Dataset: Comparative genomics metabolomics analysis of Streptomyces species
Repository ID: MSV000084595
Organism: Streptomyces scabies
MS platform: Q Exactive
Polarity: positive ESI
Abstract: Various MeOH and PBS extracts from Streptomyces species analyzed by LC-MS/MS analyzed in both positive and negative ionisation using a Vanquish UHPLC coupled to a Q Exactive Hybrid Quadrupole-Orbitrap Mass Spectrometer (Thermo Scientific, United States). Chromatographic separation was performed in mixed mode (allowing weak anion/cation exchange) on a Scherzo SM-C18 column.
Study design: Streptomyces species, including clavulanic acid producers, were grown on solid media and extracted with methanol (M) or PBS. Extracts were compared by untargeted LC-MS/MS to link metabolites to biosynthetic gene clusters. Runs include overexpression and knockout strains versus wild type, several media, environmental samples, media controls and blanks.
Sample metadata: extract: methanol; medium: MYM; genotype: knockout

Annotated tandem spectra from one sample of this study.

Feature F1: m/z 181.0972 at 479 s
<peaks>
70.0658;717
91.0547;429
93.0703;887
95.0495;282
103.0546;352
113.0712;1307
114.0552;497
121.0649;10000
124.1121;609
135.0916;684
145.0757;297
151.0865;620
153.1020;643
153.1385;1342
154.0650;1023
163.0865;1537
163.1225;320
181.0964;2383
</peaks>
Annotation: Fragments: 163.0865 C9H11N2O+, 121.0649 C8H9O+, 113.0712 C5H9N2O+. Composition C9H13N2O2+; not identified further.

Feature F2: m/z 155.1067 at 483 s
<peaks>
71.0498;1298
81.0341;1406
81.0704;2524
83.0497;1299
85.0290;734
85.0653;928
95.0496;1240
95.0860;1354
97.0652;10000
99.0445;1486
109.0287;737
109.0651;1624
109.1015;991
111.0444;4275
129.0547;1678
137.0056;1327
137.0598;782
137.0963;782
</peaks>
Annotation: Ion C9H15O2+, likely [M+H]+ of C9H14O2; structure open.

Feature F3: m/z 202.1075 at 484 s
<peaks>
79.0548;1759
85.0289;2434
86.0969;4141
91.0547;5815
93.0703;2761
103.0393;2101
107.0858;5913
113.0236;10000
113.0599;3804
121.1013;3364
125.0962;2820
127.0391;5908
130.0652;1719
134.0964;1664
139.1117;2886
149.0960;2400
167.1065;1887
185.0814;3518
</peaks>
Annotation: Composition C9H16NO4+; not identified further.

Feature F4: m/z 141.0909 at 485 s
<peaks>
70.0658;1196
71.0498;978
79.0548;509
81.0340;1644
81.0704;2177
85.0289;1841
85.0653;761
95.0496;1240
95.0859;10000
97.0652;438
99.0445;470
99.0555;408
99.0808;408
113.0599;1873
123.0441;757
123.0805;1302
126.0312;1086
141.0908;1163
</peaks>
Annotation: The ion is best explained as C8H13O2+.

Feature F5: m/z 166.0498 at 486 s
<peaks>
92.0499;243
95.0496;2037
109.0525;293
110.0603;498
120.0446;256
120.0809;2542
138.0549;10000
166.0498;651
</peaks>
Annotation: Composition C8H8NO3+; not identified further.
Possible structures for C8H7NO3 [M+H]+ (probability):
  0.14 2-(1-methyl-6-oxo-3-pyridinyl)-2-oxoacetaldehyde, Cn1cc(C(=O)C=O)ccc1=O
  0.04 5-Pyridoxolactone, Cc1ncc2c(c1O)COC2=O
  0.82 other

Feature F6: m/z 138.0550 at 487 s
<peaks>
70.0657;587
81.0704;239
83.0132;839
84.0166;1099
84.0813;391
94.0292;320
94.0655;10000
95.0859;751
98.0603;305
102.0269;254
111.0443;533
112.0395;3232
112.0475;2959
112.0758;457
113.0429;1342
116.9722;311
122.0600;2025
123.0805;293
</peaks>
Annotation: Composition C7H8NO2+; not identified further.

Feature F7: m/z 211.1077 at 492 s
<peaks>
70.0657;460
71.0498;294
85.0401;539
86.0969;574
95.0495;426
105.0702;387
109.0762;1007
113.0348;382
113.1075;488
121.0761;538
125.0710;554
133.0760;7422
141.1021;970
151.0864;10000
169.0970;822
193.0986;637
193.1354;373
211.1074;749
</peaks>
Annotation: Peaks explained: 151.0864 C8H11N2O+, 133.0760 C8H9N2+, 109.0762 C6H9N2+. Ion C10H15N2O3+, likely [M+H]+ of C10H14N2O3; structure open.

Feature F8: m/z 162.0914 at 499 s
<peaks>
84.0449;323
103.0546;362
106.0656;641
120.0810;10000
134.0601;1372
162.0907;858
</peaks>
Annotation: Composition C10H12NO+; not identified further.
